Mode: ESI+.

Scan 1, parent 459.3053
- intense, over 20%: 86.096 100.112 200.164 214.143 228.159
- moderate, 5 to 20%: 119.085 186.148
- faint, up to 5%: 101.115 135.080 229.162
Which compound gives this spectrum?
Ion formula C23H43N2O7+; adduct and structure open. (p = 1.00). Retention time: 5.8 min.
Peak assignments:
  228.159 = C12H22NO3+
  214.143 = C11H20NO3+
  200.164 = C11H22NO2+
  186.148 = C10H20NO2+
  135.080 = C9H11O+
  119.085 = C9H11+
  100.112 = C6H14N+
  86.096 = C5H12N+

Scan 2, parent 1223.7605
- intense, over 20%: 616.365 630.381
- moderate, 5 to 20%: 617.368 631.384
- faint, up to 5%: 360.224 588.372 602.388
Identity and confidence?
No confident match or formula. Retention time: 5.8 min.

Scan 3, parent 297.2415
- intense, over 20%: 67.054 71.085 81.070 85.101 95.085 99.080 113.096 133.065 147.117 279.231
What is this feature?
Ion formula C18H33O3+; adduct and structure open. (p = 1.00). Retention time: 5.8 min.
Peak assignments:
  279.231 = C18H31O2+ (H2O lost)
  147.117 = C11H15+
  133.065 = C9H9O+
  113.096 = C7H13O+
  99.080 = C6H11O+
  95.085 = C7H11+
  85.101 = C6H13+
  81.070 = C6H9+
  71.085 = C5H11+
  67.054 = C5H7+

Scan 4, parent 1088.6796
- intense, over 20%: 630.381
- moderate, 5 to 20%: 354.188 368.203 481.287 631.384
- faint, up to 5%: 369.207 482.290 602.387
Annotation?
No confident match or formula. Retention time: 5.8 min.

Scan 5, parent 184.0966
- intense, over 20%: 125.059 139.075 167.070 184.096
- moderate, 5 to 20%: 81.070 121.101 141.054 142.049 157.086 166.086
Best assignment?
C9H14NO3+; most likely C9H13NO3 as [M+H]+. No structure assigned. (p = 0.93). Retention time: 5.8 min.
Candidates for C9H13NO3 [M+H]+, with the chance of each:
  3-Aipta, CC(=O)C1=C(O)C(C(C)C)NC1=O 0.20
  something else 0.80
Peak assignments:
  184.096 = precursor
  167.070 = C9H11O3+ (NH3 lost)
  166.086 = C9H12NO2+ (H2O lost)
  157.086 = C8H13O3+ (HCN lost)
  142.049 = C6H8NO3+ (C3H6 lost)
  141.054 = C7H9O3+ (C2H5N lost)
  139.075 = C8H11O2+ (CH3NO lost)
  125.059 = C7H9O2+ (C2H5NO lost)
  81.070 = C6H9+

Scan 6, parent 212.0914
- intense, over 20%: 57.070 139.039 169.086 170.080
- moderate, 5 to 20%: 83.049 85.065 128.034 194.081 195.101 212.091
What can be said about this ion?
Ion formula C10H14NO4+; adduct and structure open. (p = 1.00). Retention time: 5.8 min.
Peak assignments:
  212.091 = precursor
  194.081 = C10H12NO3+ (H2O lost)
  170.080 = C8H12NO3+ (C2H2O lost)
  169.086 = C9H13O3+ (HNCO lost)
  139.039 = C7H7O3+ (C3H7NO lost)
  128.034 = C5H6NO3+ (C5H8O lost)
  85.065 = C5H9O+
  83.049 = C5H7O+
  57.070 = C4H9+

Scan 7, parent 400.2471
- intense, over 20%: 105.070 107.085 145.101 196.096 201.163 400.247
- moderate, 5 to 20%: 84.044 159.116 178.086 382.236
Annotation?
Putatively Altersetin (C24H33NO4, [M+H]+): CC=CC=CC1C=CC2CC(C)CCC2C1(C)C(O)=C1C(=O)C(C(C)O)N=C1O Alternative with the same formula: CC=CC=CC1C=CC2CC(C)CCC2C1(C)C(=O)c1c(O)[nH]c(C(C)O)c1O. Compound class: Pyrrolines. Retention time: 5.9 min.
Peak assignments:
  400.247 = precursor
  382.236 = C24H32NO3+ (H2O lost)
  201.163 = C15H21+
  196.096 = C10H14NO3+
  178.086 = C10H12NO2+
  159.116 = C12H15+
  145.101 = C11H13+
  107.085 = C8H11+
  105.070 = C8H9+
  84.044 = C4H6NO+

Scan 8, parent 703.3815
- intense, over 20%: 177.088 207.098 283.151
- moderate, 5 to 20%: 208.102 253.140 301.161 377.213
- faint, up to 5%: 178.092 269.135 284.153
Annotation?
Unassigned. Retention time: 5.9 min.

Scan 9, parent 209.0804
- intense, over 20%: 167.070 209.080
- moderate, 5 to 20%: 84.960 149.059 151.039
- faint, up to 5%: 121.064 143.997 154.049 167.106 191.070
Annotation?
Ion formula C11H13O4+; adduct and structure open. Possibly formed in the source. (p = 1.00). Retention time: 5.9 min.
Peak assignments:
  209.080 = precursor
  191.070 = C11H11O3+ (H2O lost)
  167.070 = C9H11O3+ (C2H2O lost)
  151.039 = C8H7O3+ (C3H6O lost)
  149.059 = C9H9O2+ (C2H4O2 lost)
  121.064 = C8H9O+ (C3H4O3 lost)

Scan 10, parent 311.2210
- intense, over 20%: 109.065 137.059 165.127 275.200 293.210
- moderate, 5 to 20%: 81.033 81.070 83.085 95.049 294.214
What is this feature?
Ion formula C18H31O4+; adduct and structure open. (p = 1.00). Retention time: 5.9 min.
Peak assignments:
  293.210 = C18H29O3+ (H2O lost)
  275.200 = C18H27O2+ (2 H2O lost)
  165.127 = C11H17O+
  137.059 = C8H9O2+
  109.065 = C7H9O+
  95.049 = C6H7O+
  83.085 = C6H11+
  81.070 = C6H9+
  81.033 = C5H5O+

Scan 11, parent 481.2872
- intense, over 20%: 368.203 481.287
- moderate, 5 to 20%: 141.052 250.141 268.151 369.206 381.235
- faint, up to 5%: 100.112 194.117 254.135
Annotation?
C23H42N2NaO7+; most likely C23H42N2O7 as [M+Na]+. No structure assigned. Likely class: Peptidomimetics. This ion alone may not settle the call. (p = 0.92). Retention time: 5.9 min.
Peak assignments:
  481.287 = precursor
  381.235 = C18H34N2NaO5+
  368.203 = C17H31NNaO6+
  268.151 = C12H23NNaO4+
  254.135 = C11H21NNaO4+
  250.141 = C12H21NNaO3+
  194.117 = C11H16NO2+
  141.052 = C5H10NaO3+
  100.112 = C6H14N+

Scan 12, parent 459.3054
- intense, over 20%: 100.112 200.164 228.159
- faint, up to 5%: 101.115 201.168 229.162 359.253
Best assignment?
C23H43N2O7+; most likely C23H42N2O7 as [M+H]+. No structure assigned. Likely class: Peptidomimetics. (p = 0.99). Retention time: 5.9 min.
Candidates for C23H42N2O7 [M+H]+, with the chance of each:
  Subenniatin B, CCC(C)C(C(=O)OC(C(=O)N(C)C(C(=O)O)C(C)C)C(C)C)N(C)C(=O)C(O)C(C)C 0.31
  something else 0.69
Peak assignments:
  228.159 = C12H22NO3+
  200.164 = C11H22NO2+
  100.112 = C6H14N+

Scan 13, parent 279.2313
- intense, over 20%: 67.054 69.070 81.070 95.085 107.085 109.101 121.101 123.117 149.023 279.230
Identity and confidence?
Ion formula C18H31O2+; adduct and structure open. Likely class: Fatty Acyls. (p = 1.00). Retention time: 6.0 min.
Peak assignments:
  279.230 = precursor
  123.117 = C9H15+
  121.101 = C9H13+
  109.101 = C8H13+
  107.085 = C8H11+
  95.085 = C7H11+
  81.070 = C6H9+
  69.070 = C5H9+
  67.054 = C5H7+

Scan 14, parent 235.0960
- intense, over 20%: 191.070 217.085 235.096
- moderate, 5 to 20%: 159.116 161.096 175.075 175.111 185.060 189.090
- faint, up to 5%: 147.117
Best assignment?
Ion formula C13H15O4+; adduct and structure open. (p = 1.00). Retention time: 6.0 min.
Peak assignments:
  235.096 = precursor
  217.085 = C13H13O3+ (H2O lost)
  191.070 = C11H11O3+ (C2H4O lost)
  189.090 = C12H13O2+ (CH2O2 lost)
  185.060 = C12H9O2+ (CH6O2 lost)
  175.075 = C11H11O2+ (C2H4O2 lost)
  161.096 = C11H13O+ (C2H2O3 lost)
  147.117 = C11H15+ (C2O4 lost)

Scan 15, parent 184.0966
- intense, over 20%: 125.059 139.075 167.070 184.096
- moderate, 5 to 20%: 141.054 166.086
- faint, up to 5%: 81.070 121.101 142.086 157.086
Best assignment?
C9H14NO3+; most likely C9H13NO3 as [M+H]+. No structure assigned. (p = 0.93). Retention time: 6.0 min.
Candidates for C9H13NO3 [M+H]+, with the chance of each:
  3-Aipta, CC(=O)C1=C(O)C(C(C)C)NC1=O 0.20
  something else 0.80
Peak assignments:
  184.096 = precursor
  167.070 = C9H11O3+ (NH3 lost)
  166.086 = C9H12NO2+ (H2O lost)
  157.086 = C8H13O3+ (HCN lost)
  142.086 = C7H12NO2+ (C2H2O lost)
  141.054 = C7H9O3+ (C2H5N lost)
  139.075 = C8H11O2+ (CH3NO lost)
  125.059 = C7H9O2+ (C2H5NO lost)
  81.070 = C6H9+

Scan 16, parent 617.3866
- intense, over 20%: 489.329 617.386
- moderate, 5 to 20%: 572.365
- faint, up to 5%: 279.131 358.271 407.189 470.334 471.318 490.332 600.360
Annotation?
C31H54N4NaO7+; most likely C31H54N4O7 as [M+Na]+. No structure assigned. (p = 0.98). Retention time: 6.0 min.
Peak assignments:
  617.386 = precursor
  600.360 = C31H51N3NaO7+ (NH3 lost)
  572.365 = C30H51N3NaO6+ (CH3NO lost)
  470.334 = C26H45N3NaO3+
  407.189 = C17H28N4NaO6+
  279.131 = C12H20N2NaO4+

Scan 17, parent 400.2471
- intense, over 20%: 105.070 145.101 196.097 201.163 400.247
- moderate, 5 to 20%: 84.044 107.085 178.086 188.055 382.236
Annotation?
[M+H]+, C24H33NO4, CC=CC=CC1C=CC2CC(C)CCC2C1(C)C(O)=C1C(=O)C(C(C)O)N=C1O, Altersetin [level 2] The spectrum does not separate it from CC=CC=CC1C=CC2CC(C)CCC2C1(C)C(=O)c1c(O)[nH]c(C(C)O)c1O. (Organoheterocyclic compounds > Pyrrolines). Retention time: 6.0 min.
Peak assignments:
  400.247 = precursor
  382.236 = C24H32NO3+ (H2O lost)
  201.163 = C15H21+
  196.097 = C10H14NO3+
  178.086 = C10H12NO2+
  145.101 = C11H13+
  107.085 = C8H11+
  105.070 = C8H9+
  84.044 = C4H6NO+

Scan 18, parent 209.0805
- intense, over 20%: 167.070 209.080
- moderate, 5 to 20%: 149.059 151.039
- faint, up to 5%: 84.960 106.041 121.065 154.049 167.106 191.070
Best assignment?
Ion formula C11H13O4+; adduct and structure open. (p = 1.00). Retention time: 6.1 min.
Peak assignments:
  209.080 = precursor
  191.070 = C11H11O3+ (H2O lost)
  167.070 = C9H11O3+ (C2H2O lost)
  151.039 = C8H7O3+ (C3H6O lost)
  149.059 = C9H9O2+ (C2H4O2 lost)
  121.065 = C8H9O+ (C3H4O3 lost)

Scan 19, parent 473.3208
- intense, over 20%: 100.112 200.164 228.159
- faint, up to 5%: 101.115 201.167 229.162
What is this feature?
Ion formula C24H45N2O7+; adduct and structure open. Likely class: Peptidomimetics. (p = 0.99). Retention time: 6.1 min.
Peak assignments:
  228.159 = C12H22NO3+
  200.164 = C11H22NO2+
  100.112 = C6H14N+

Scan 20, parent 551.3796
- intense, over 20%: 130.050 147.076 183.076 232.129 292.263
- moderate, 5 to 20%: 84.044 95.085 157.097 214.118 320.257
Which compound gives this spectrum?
C29H51N4O6+; most likely C29H50N4O6 as [M+H]+. No structure assigned. (p = 0.93). Retention time: 6.1 min.
Peak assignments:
  320.257 = C20H34NO2+
  292.263 = C19H34NO+
  232.129 = C9H18N3O4+
  214.118 = C9H16N3O3+
  183.076 = C8H11N2O3+
  157.097 = C7H13N2O2+
  147.076 = C5H11N2O3+
  130.050 = C5H8NO3+
  95.085 = C7H11+
  84.044 = C4H6NO+

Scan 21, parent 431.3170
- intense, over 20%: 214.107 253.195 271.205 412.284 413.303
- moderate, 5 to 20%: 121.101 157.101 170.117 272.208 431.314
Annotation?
C27H43O4+; most likely C27H42O4 as [M+H]+. No structure assigned. Likely class: Steroids and steroid derivatives. (p = 0.97). Retention time: 6.1 min.
Peak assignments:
  431.314 = precursor
  413.303 = C27H41O3+ (H2O lost)
  271.205 = C19H27O+
  253.195 = C19H25+
  157.101 = C12H13+
  121.101 = C9H13+

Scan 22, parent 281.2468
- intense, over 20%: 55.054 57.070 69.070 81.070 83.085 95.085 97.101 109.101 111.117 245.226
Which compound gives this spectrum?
Ion formula C18H33O2+; adduct and structure open. Likely class: Fatty Acyls. (p = 1.00). Retention time: 6.2 min.
Peak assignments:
  245.226 = C18H29+ (2 H2O lost)
  111.117 = C8H15+
  109.101 = C8H13+
  97.101 = C7H13+
  95.085 = C7H11+
  83.085 = C6H11+
  81.070 = C6H9+
  69.070 = C5H9+
  57.070 = C4H9+
  55.054 = C4H7+

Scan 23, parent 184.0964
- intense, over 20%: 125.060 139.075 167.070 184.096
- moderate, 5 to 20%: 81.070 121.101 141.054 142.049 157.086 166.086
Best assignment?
C9H14NO3+; most likely C9H13NO3 as [M+H]+. No structure assigned. (p = 0.93). Retention time: 6.2 min.
Candidates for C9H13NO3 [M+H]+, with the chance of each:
  3-Aipta, CC(=O)C1=C(O)C(C(C)C)NC1=O 0.20
  something else 0.80
Peak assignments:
  184.096 = precursor
  167.070 = C9H11O3+ (NH3 lost)
  166.086 = C9H12NO2+ (H2O lost)
  157.086 = C8H13O3+ (HCN lost)
  142.049 = C6H8NO3+ (C3H6 lost)
  141.054 = C7H9O3+ (C2H5N lost)
  139.075 = C8H11O2+ (CH3NO lost)
  125.060 = C7H9O2+ (C2H5NO lost)
  81.070 = C6H9+

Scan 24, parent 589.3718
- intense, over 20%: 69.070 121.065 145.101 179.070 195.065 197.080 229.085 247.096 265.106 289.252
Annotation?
Ion formula C34H53O8+; adduct and structure open. (p = 0.99). Retention time: 6.2 min.
Peak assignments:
  289.252 = C20H33O+
  265.106 = C14H17O5+
  247.096 = C14H15O4+
  229.085 = C14H13O3+
  197.080 = C10H13O4+
  195.065 = C10H11O4+
  179.070 = C10H11O3+
  145.101 = C11H13+
  121.065 = C8H9O+
  69.070 = C5H9+

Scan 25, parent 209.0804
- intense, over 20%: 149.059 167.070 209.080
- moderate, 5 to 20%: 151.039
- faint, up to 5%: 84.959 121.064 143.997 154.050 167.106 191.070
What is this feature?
Ion formula C11H13O4+; adduct and structure open. (p = 1.00). Retention time: 6.2 min.
Peak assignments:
  209.080 = precursor
  191.070 = C11H11O3+ (H2O lost)
  167.070 = C9H11O3+ (C2H2O lost)
  151.039 = C8H7O3+ (C3H6O lost)
  149.059 = C9H9O2+ (C2H4O2 lost)
  121.064 = C8H9O+ (C3H4O3 lost)

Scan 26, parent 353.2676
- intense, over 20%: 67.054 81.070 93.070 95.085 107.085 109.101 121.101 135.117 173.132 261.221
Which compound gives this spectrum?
Lipid MG 18:3 (C21H36O4, [M+H]+); chains and positions are not fixed. (p = 0.93). Retention time: 6.3 min.
Peak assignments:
  261.221 = C18H29O+ (C3H8O3 lost)
  173.132 = C13H17+
  135.117 = C10H15+
  121.101 = C9H13+
  109.101 = C8H13+
  107.085 = C8H11+
  95.085 = C7H11+
  93.070 = C7H9+
  81.070 = C6H9+
  67.054 = C5H7+

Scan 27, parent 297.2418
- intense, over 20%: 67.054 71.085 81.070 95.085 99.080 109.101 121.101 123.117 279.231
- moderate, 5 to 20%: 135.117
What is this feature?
Ion formula C18H33O3+; adduct and structure open. (p = 1.00). Retention time: 6.3 min.
Peak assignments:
  279.231 = C18H31O2+ (H2O lost)
  135.117 = C10H15+
  123.117 = C9H15+
  121.101 = C9H13+
  109.101 = C8H13+
  99.080 = C6H11O+
  95.085 = C7H11+
  81.070 = C6H9+
  71.085 = C5H11+
  67.054 = C5H7+

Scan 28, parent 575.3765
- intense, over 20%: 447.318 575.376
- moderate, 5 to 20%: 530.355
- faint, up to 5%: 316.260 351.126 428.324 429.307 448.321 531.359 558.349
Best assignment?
C29H52N4NaO6+; most likely C29H52N4O6 as [M+Na]+. No structure assigned. (p = 0.99). Retention time: 6.3 min.
Peak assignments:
  575.376 = precursor
  558.349 = C29H49N3NaO6+ (NH3 lost)
  530.355 = C28H49N3NaO5+ (CH3NO lost)
  428.324 = C24H43N3NaO2+
  351.126 = C13H20N4NaO6+
  316.260 = C19H35NNaO+

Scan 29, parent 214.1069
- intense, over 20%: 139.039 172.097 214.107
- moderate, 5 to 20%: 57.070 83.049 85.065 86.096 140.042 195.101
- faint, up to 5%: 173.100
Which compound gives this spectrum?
Ion formula C10H16NO4+; adduct and structure open. (p = 1.00). Retention time: 6.3 min.
Peak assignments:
  214.107 = precursor
  172.097 = C8H14NO3+ (C2H2O lost)
  139.039 = C7H7O3+ (C3H9NO lost)
  86.096 = C5H12N+
  85.065 = C5H9O+
  83.049 = C5H7O+
  57.070 = C4H9+

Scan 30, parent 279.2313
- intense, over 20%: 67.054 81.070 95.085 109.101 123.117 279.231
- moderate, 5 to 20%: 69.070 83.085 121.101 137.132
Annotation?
Ion formula C18H31O2+; adduct and structure open. Likely class: Fatty Acyls. (p = 1.00). Retention time: 6.3 min.
Peak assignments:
  279.231 = precursor
  137.132 = C10H17+
  123.117 = C9H15+
  121.101 = C9H13+
  109.101 = C8H13+
  95.085 = C7H11+
  83.085 = C6H11+
  81.070 = C6H9+
  69.070 = C5H9+
  67.054 = C5H7+

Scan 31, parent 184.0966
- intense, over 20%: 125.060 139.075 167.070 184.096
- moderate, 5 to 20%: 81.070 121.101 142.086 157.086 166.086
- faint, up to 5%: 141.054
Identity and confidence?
C9H14NO3+; most likely C9H13NO3 as [M+H]+. No structure assigned. (p = 0.93). Retention time: 6.4 min.
Candidates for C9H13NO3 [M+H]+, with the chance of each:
  3-Aipta, CC(=O)C1=C(O)C(C(C)C)NC1=O 0.20
  something else 0.80
Peak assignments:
  184.096 = precursor
  167.070 = C9H11O3+ (NH3 lost)
  166.086 = C9H12NO2+ (H2O lost)
  157.086 = C8H13O3+ (HCN lost)
  142.086 = C7H12NO2+ (C2H2O lost)
  141.054 = C7H9O3+ (C2H5N lost)
  139.075 = C8H11O2+ (CH3NO lost)
  125.060 = C7H9O2+ (C2H5NO lost)
  81.070 = C6H9+

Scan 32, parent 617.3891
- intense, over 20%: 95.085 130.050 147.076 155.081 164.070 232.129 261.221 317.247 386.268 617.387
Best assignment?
C33H53N4O7+; most likely C33H52N4O7 as [M+H]+. No structure assigned. (p = 0.96). Retention time: 6.4 min.
Peak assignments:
  617.387 = precursor
  386.268 = C24H36NO3+
  317.247 = C21H33O2+
  261.221 = C18H29O+
  232.129 = C9H18N3O4+
  164.070 = C9H10NO2+
  155.081 = C7H11N2O2+
  147.076 = C5H11N2O3+
  130.050 = C5H8NO3+
  95.085 = C7H11+

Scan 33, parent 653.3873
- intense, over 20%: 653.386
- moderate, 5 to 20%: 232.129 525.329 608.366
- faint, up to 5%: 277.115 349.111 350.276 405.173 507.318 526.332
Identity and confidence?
C34H54N4NaO7+; most likely C34H54N4O7 as [M+Na]+. No structure assigned. (p = 0.94). Retention time: 6.4 min.
Peak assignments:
  653.386 = precursor
  608.366 = C33H51N3NaO6+ (CH3NO lost)
  405.173 = C17H26N4NaO6+
  350.276 = C18H37N3NaO2+
  349.111 = C13H18N4NaO6+
  232.129 = C9H18N3O4+

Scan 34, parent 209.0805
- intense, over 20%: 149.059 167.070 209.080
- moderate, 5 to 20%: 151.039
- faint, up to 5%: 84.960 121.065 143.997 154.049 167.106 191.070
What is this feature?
Ion formula C11H13O4+; adduct and structure open. (p = 1.00). Retention time: 6.4 min.
Peak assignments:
  209.080 = precursor
  191.070 = C11H11O3+ (H2O lost)
  167.070 = C9H11O3+ (C2H2O lost)
  151.039 = C8H7O3+ (C3H6O lost)
  149.059 = C9H9O2+ (C2H4O2 lost)
  121.065 = C8H9O+ (C3H4O3 lost)

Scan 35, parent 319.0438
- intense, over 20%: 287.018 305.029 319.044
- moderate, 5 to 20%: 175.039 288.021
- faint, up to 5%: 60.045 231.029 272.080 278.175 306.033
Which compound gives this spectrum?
Ion formula C15H11O8+; adduct and structure open. (p = 1.00). Retention time: 6.4 min.
Peak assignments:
  319.044 = precursor
  305.029 = C14H9O8+ (CH2 lost)
  175.039 = C10H7O3+

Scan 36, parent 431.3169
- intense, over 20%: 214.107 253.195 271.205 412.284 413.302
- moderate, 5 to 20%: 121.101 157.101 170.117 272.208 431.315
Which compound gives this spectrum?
C27H43O4+; most likely C27H42O4 as [M+H]+. No structure assigned. Likely class: Steroids and steroid derivatives. (p = 0.97). Retention time: 6.5 min.
Peak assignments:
  431.315 = precursor
  271.205 = C19H27O+
  253.195 = C19H25+
  157.101 = C12H13+
  121.101 = C9H13+

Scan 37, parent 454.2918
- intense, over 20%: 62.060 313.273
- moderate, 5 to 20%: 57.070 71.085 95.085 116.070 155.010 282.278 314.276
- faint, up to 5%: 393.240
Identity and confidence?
LPE 16:0, C21H44NO7P, [M+H]+; lysophosphatidylethanolamine by its class-specific fragments. Retention time: 6.5 min.
Peak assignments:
  393.240 = C19H38O6P+ (C2H7NO lost)
  313.273 = C19H37O3+
  282.278 = C18H36NO+
  155.010 = C3H8O5P+
  116.070 = C5H10NO2+
  95.085 = C7H11+
  71.085 = C5H11+
  62.060 = C2H8NO+
  57.070 = C4H9+

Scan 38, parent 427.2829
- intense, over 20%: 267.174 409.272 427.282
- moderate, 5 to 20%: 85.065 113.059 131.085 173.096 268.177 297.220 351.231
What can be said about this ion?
Ion formula C27H39O4+; adduct and structure open. Likely class: Steroids and steroid derivatives. (p = 0.99). Retention time: 6.5 min.
Peak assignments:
  427.282 = precursor
  409.272 = C27H37O3+ (H2O lost)
  351.231 = C24H31O2+ (C3H8O2 lost)
  297.220 = C21H29O+
  267.174 = C19H23O+
  173.096 = C12H13O+
  131.085 = C10H11+
  113.059 = C6H9O2+
  85.065 = C5H9O+

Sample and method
Sample origin: Alternaria
Mass spectrometer: Q Exactive
Preparation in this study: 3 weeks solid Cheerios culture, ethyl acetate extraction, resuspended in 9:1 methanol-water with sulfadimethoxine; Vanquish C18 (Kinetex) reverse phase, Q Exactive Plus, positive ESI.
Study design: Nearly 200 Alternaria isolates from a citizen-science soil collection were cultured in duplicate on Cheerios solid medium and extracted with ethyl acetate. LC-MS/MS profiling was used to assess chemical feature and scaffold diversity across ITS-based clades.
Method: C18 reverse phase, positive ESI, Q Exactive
Extract: ethyl acetate
Time: 3 weeks
Material: fungal culture extract
Title: Chemical and Genetic Fungal Diversity
Tags: LCMS, ALTERNARIA
